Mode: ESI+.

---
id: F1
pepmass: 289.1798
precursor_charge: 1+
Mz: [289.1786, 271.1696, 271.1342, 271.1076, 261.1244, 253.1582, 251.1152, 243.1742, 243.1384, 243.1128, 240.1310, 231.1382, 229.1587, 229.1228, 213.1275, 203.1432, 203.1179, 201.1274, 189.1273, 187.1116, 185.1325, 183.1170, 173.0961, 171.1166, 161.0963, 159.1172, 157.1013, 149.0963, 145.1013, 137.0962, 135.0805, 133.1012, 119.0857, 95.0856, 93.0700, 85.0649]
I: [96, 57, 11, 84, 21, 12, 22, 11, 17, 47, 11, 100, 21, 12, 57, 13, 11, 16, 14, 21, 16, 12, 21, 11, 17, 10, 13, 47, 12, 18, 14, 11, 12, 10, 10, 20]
Composition C18H25O3+; not identified further. Estimated probability 1.00. Retention 7.4 min.
Annotated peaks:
m/z 289.1786 precursor
m/z 271.1696 C18H23O2+
m/z 253.1582 C18H21O+
m/z 243.1742 C17H23O+
m/z 243.1384 C16H19O2+
m/z 231.1382 C15H19O2+
m/z 229.1587 C16H21O+
m/z 229.1228 C15H17O2+
m/z 213.1275 C15H17O+
m/z 203.1432 C14H19O+
m/z 201.1274 C14H17O+
m/z 189.1273 C13H17O+
m/z 187.1116 C13H15O+
m/z 185.1325 C14H17+
m/z 183.1170 C14H15+
m/z 173.0961 C12H13O+
m/z 171.1166 C13H15+
m/z 161.0963 C11H13O+
m/z 159.1172 C12H15+
m/z 157.1013 C12H13+
m/z 149.0963 C10H13O+
m/z 145.1013 C11H13+
m/z 137.0962 C9H13O+
m/z 135.0805 C9H11O+
m/z 133.1012 C10H13+
m/z 119.0857 C9H11+
m/z 95.0856 C7H11+
m/z 93.0700 C7H9+
m/z 85.0649 C5H9O+

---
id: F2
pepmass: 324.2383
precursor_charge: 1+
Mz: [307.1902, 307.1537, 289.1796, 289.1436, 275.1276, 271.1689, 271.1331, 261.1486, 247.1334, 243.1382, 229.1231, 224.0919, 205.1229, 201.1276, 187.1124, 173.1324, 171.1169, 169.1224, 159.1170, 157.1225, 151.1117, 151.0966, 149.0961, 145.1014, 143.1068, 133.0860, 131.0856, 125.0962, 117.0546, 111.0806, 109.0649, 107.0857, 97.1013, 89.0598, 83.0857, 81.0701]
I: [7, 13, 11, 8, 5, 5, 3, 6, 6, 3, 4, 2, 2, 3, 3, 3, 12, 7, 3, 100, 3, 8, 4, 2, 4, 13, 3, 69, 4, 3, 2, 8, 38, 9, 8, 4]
C15H34NO6+; most likely C15H30O6 as [M+NH4]+. No structure assigned. Estimated probability 0.99. Retention 7.4 min.
Annotated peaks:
m/z 171.1169 C13H15+
m/z 169.1224 C10H17O2+
m/z 157.1225 C9H17O2+
m/z 151.0966 C6H15O4+
m/z 149.0961 C10H13O+
m/z 133.0860 C6H13O3+
m/z 125.0962 C8H13O+
m/z 107.0857 C8H11+
m/z 97.1013 C7H13+
m/z 89.0598 C4H9O2+
m/z 83.0857 C6H11+

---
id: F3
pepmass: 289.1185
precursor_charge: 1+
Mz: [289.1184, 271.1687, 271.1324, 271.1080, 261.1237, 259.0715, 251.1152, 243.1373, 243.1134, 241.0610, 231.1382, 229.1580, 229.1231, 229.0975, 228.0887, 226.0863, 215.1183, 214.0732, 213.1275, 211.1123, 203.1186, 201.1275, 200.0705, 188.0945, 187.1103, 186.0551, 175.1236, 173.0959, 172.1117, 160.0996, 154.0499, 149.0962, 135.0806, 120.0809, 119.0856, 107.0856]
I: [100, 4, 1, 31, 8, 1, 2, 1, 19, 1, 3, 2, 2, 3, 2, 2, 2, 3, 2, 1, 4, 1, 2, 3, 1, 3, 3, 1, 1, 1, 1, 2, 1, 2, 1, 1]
C15H17N2O4+; most likely C15H16N2O4 as [M+H]+. No structure assigned. Estimated probability 0.98. Retention 7.5 min.
Annotated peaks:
m/z 289.1184 precursor
m/z 271.1080 C15H15N2O3+
m/z 261.1237 C14H17N2O3+
m/z 243.1134 C14H15N2O2+
m/z 241.0610 C13H9N2O3+
m/z 229.0975 C13H13N2O2+
m/z 226.0863 C14H12NO2+
m/z 215.1183 C13H15N2O+
m/z 203.1186 C12H15N2O+
m/z 200.0705 C12H10NO2+
m/z 188.0945 C11H12N2O+•
m/z 186.0551 C11H8NO2+
m/z 175.1236 C11H15N2+
m/z 173.0959 C12H13O+
m/z 172.1117 C12H14N+
m/z 154.0499 C7H8NO3+
m/z 149.0962 C10H13O+
m/z 135.0806 C9H11O+
m/z 120.0809 C8H10N+
m/z 107.0856 C8H11+

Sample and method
Source given for the study: Ocean Environmental Samples
Instrument: Q Exactive
Sample metadata: method: Q Exactive
Data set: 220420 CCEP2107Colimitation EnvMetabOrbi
